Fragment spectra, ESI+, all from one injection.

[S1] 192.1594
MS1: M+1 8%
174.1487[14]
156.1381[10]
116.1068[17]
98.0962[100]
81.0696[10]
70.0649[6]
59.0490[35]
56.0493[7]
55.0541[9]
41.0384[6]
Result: [M+H]+ of Triisopropanolamine (C9H21NO3); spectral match. CC(O)CN(CC(C)O)CC(C)O. RT 1.7 min. Energy setting: 35.
Fragment ions: 41.0384 C3H5+ | 55.0541 C4H7+ | 56.0493 C3H6N+ | 59.0490 C3H7O+ | 70.0649 C4H8N+ | 81.0696 C6H9+ | 98.0962 C6H12N+ loss of C3H10O3 | 116.1068 C6H14NO+ loss of C3H8O2 | 156.1381 C9H18NO+ loss of 2 H2O | 174.1487 C9H20NO2+ loss of H2O

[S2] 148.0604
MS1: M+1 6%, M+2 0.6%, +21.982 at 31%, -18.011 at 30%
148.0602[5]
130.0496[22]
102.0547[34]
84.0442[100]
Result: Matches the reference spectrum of glutamic acid. Formula C5H9NO4, ion [M+H]+, structure NC(CCC(=O)O)C(=O)O. RT 1.2 min. Energy setting: 20.
Fragment ions: 84.0442 C4H6NO+ loss of CH2O2 + H2O | 102.0547 C4H8NO2+ loss of CH2O2 | 130.0496 C5H8NO3+ loss of H2O | 148.0602 C5H10NO4+ precursor

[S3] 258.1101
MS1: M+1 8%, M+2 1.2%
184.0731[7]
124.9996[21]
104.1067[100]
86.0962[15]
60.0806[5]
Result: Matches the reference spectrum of Glycero-3-phosphocholine. Formula C8H21NO6P, ion [M]+, structure OCC(O)COP(=O)(O)OCC[N+](C)(C)C. Regioisomers cannot be ruled out by MS2. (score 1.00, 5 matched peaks). RT 1.2 min. Energy setting: 35.
Fragment ions: 60.0806 C3H10N+ | 86.0962 C5H12N+ | 104.1067 C5H14NO+ | 124.9996 C2H6O4P+ | 184.0731 C5H15NO4P+ loss of C3H6O2

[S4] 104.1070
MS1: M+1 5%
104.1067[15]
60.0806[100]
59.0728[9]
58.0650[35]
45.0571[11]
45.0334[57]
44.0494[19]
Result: [M]+ of Choline (C5H14NO); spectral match. C[N+](C)(C)CCO. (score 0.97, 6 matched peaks) Co-elutes with S3, which gives this ion as a fragment: possibly formed in the source. RT 1.2 min. Energy setting: 45.
Fragment ions: 44.0494 C2H6N+ loss of C3H8O | 45.0334 C2H5O+ loss of C3H9N | 58.0650 C3H8N+ dimethyliminium | 60.0806 C3H10N+ protonated trimethylamine | 104.1067 C5H14NO+ precursor

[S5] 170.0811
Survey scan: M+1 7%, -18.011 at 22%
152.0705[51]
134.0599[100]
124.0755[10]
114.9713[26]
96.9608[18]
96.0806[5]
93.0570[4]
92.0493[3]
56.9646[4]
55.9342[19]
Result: C8H11NO3, [M+H]+: pyridoxine or an isomer (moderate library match). Cc1ncc(CO)c(CO)c1O. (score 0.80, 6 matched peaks). RT 1.7 min. Energy setting: 35.
Fragment ions: 96.0806 C6H10N+ loss of C2H2O3 | 124.0755 C7H10NO+ loss of CH2O2 | 134.0599 C8H8NO+ loss of 2 H2O | 152.0705 C8H10NO2+ loss of H2O

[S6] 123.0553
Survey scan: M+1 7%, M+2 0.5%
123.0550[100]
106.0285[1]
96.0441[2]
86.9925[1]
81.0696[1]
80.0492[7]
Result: C6H6N2O, seen as [M+H]+; assigned to Nicotinamide, NC(=O)c1cccnc1. (p = 0.91). RT 1.7 min. Energy setting: 20.
Possible structures for C6H6N2O [M+H]+ (probability): Nicotinamide, NC(=O)c1cccnc1 (91%) | something else (9%)
Fragment ions: 80.0492 C5H6N+ loss of HNCO | 96.0441 C5H6NO+ loss of HCN | 106.0285 C6H4NO+ loss of NH3 | 123.0550 C6H7N2O+ precursor

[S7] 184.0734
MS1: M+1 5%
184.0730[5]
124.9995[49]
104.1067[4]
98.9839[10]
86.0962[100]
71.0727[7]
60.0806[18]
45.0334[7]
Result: Ion formula C5H15NO4P+; adduct and structure open. Possibly formed in the source. (p = 1.00). RT 1.2 min. Energy setting: 35.
Fragment ions: 45.0334 C2H5O+ | 60.0806 C3H10N+ | 86.0962 C5H12N+ loss of H3PO4 | 98.9839 H4O4P+ loss of C5H11N | 124.9995 C2H6O4P+ loss of C3H9N | 184.0730 C5H15NO4P+ precursor

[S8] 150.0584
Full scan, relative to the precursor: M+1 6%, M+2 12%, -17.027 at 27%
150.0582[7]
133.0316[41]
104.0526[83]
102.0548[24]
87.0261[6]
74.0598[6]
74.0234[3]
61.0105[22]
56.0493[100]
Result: Neutral formula C5H11NO2S ([M+H]+); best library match Methionine, SMILES CSCCC(N)C(=O)O. No standard was run, so an isomer is possible. RT 1.7 min. Energy setting: 20.
Fragment ions: 56.0493 C3H6N+ loss of C2H6O2S | 61.0105 C2H5S+ loss of C3H7NO2 | 74.0234 C2H4NO2+ loss of C3H8S | 74.0598 C3H8NO+ loss of C2H4OS | 87.0261 C4H7S+ loss of CH5NO2 | 102.0548 C4H8NO2+ loss of CH4S | 104.0526 C4H10NS+ loss of CH2O2 | 133.0316 C5H9O2S+ loss of NH3 | 150.0582 C5H12NO2S+ precursor

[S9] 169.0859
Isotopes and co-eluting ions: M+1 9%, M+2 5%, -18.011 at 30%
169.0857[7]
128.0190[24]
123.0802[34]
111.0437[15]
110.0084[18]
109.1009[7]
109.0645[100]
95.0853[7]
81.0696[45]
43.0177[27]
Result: Ion C9H13O3+, likely [M+H]+ of C9H12O3; structure open. (p = 0.82). RT 0.4 min. Energy setting: 20.
Possible structures for C9H12O3 [M+H]+ (probability): 3-methyl-2-(3-oxobutyl)-2H-furan-5-one, CC(=O)CCC1OC(=O)C=C1C (27%) | 3,5-dimethyl-5-(2-oxopropyl)furan-2-one, CC(=O)CC1(C)C=C(C)C(=O)O1 (14%) | CC(=O)CCC1=C(C)COC1=O (in silico) (5%) | something else (54%)
Fragment ions: 43.0177 C2H3O+ | 81.0696 C6H9+ loss of C3H4O3 | 95.0853 C7H11+ loss of C2H2O3 | 109.0645 C7H9O+ loss of C2H4O2 | 111.0437 C6H7O2+ loss of C3H6O | 123.0802 C8H11O+ loss of CH2O2 | 169.0857 C9H13O3+ precursor

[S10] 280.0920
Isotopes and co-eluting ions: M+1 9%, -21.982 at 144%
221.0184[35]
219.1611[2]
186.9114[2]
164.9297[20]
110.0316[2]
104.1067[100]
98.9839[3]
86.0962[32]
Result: C8H20NO6P, seen as [M+Na]+; assigned to Glycero-3-phosphocholine, C[N+](C)(C)CCOP(=O)([O-])OCC(O)CO. (p = 0.96). RT 1.2 min. Energy setting: 35.
Possible structures for C8H20NO6P [M+Na]+ (probability): Glycero-3-phosphocholine, C[N+](C)(C)CCOP(=O)([O-])OCC(O)CO (96%) | something else (4%)
Fragment ions: 86.0962 C5H12N+ | 104.1067 C5H14NO+ choline | 221.0184 C5H11NaO6P+ (*CCOP(=O)([O-])OCC(O)CO)

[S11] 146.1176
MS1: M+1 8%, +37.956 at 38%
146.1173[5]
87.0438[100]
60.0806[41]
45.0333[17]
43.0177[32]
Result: Ion formula C7H16NO2+; adduct and structure open. (p = 1.00). RT 1.3 min. Energy setting: 35.
Fragment ions: 43.0177 C2H3O+ | 45.0333 C2H5O+ | 60.0806 C3H10N+ loss of C4H6O2 | 87.0438 C4H7O2+ loss of C3H9N | 146.1173 C7H16NO2+ precursor

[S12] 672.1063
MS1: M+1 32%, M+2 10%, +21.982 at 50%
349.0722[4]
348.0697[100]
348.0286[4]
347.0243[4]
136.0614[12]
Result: No annotation. RT 1.6 min. Energy setting: 20.

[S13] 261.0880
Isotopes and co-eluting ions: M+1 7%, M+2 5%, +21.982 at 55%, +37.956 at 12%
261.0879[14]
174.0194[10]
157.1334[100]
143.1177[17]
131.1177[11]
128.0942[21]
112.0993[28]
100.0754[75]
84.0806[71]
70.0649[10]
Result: C8H18N2O4S, seen as [M+Na]+; assigned to 4-(2-Hydroxyethyl)-1-piperazineethanesulfonic acid, O=S(=O)(O)CCN1CCN(CCO)CC1. (p = 0.96). RT 1.1 min. Energy setting: 45.
Possible structures for C8H18N2O4S [M+Na]+ (probability): 4-(2-Hydroxyethyl)-1-piperazineethanesulfonic acid, O=S(=O)(O)CCN1CCN(CCO)CC1 (96%) | something else (4%)
Fragment ions: 70.0649 C4H8N+ | 84.0806 C5H10N+ | 100.0754 C5H10NO+ | 131.1177 C6H15N2O+ (*N1CCN(CCO)CC1) | 143.1177 C7H15N2O+ (*CN1CCN(CCO)CC1) | 157.1334 C8H17N2O+ (*CCN1CCN(CCO)CC1) | 174.0194 C4H9NNaO3S+ loss of C4H9NO | 261.0879 C8H18N2NaO4S+ precursor

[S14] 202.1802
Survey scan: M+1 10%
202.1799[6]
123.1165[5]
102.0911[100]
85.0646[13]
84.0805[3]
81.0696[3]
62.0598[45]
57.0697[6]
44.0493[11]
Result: Putatively 4-Hydroxy-1-(2-hydroxyethyl)-2,2,6,6-tetramethylpiperidine (C11H23NO2, [M+H]+): CC1(C)CC(O)CC(C)(C)N1CCO Regioisomers cannot be ruled out by MS2. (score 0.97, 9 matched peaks). RT 1.8 min. Energy setting: 35.
Fragment ions: 44.0493 C2H6N+ | 57.0697 C4H9+ | 62.0598 C2H8NO+ | 81.0696 C6H9+ | 84.0805 C5H10N+ tetrahydropyridinium (piperidine type) | 85.0646 C5H9O+ | 102.0911 C5H12NO+ | 123.1165 C9H15+ loss of C2H9NO2 | 202.1799 C11H24NO2+ precursor

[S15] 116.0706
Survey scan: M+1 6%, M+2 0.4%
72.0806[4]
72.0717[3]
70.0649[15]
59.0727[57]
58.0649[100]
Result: Ion formula C5H10NO2+; adduct and structure open. (p = 1.00). RT 1.3 min. Energy setting: 45.
Fragment ions: 58.0649 C3H8N+ loss of C2H2O2 | 70.0649 C4H8N+ loss of CH2O2

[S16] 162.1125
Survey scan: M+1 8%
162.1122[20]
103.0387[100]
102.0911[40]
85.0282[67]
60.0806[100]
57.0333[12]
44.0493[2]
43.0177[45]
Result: Ion formula C7H16NO3+; adduct and structure open. (p = 1.00). RT 1.2 min. Energy setting: 35.
Fragment ions: 43.0177 C2H3O+ | 57.0333 C3H5O+ | 60.0806 C3H10N+ | 85.0282 C4H5O2+ loss of C3H11NO | 102.0911 C5H12NO+ loss of C2H4O2 | 103.0387 C4H7O3+ loss of C3H9N | 162.1122 C7H16NO3+ precursor

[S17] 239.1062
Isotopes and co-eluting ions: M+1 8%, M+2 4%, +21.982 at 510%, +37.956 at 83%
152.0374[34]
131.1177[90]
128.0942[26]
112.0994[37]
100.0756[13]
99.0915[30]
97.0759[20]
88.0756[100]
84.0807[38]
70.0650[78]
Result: C8H18N2O4S, seen as [M+H]+. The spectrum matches 4-(2-Hydroxyethyl)-1-piperazineethanesulfonic acid, O=S(=O)(O)CCN1CCN(CCO)CC1 (MSI level 2). RT 1.1 min. Energy setting: 45.
Fragment ions: 70.0650 C4H8N+ | 84.0807 C5H10N+ | 88.0756 C4H10NO+ | 97.0759 C5H9N2+ | 99.0915 C5H11N2+ | 100.0756 C5H10NO+ | 131.1177 C6H15N2O+ (*N1CCN(CCO)CC1) | 152.0374 C4H10NO3S+ loss of C4H9NO

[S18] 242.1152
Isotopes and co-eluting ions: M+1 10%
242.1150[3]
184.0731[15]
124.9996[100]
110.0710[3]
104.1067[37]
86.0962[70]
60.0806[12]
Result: Ion formula C8H21NO5P+; adduct and structure open. (p = 0.95). RT 1.3 min. Energy setting: 35.
Possible structures (probability): C[N+](C)(C)CCOP(=O)(O)OCCCO as [M+H]+ (17%) | CC(O)COP(=O)([O-])OCC[N+](C)(C)C as [M+H]+ (in silico) (10%) | CC(CO)OP(=O)([O-])OCC[N+](C)(C)C as [M+H]+ (in silico) (5%) | something else (68%)
Fragment ions: 60.0806 C3H10N+ | 86.0962 C5H12N+ | 104.1067 C5H14NO+ | 124.9996 C2H6O4P+ | 184.0731 C5H15NO4P+ loss of C3H6O | 242.1150 C8H21NO5P+ precursor

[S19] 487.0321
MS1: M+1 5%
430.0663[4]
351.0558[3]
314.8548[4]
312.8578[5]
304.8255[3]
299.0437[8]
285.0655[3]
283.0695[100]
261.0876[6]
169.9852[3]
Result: Unknown. RT 1.1 min. Energy setting: 20.

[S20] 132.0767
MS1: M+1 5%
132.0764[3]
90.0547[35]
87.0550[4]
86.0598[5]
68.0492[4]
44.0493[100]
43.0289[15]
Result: C4H9N3O2, seen as [M+H]+. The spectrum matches Creatine, CN(CC(=O)O)C(=N)N (MSI level 2). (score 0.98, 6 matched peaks). RT 1.2 min. Energy setting: 35.
Fragment ions: 44.0493 C2H6N+ loss of C2H4N2O2 | 87.0550 C3H7N2O+ loss of CH3NO | 90.0547 C3H8NO2+ loss of CH2N2 | 132.0764 C4H10N3O2+ precursor

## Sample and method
Sample origin: Homo sapiens
MS platform: Thermo Orbitrap Fusion Lumos Tribrid
Run details: method: reversed-phase positive mode; health: leukemia, short-term responder to CD19 CAR T therapy; treatment: untreated control; material: CAR-T cells
Study: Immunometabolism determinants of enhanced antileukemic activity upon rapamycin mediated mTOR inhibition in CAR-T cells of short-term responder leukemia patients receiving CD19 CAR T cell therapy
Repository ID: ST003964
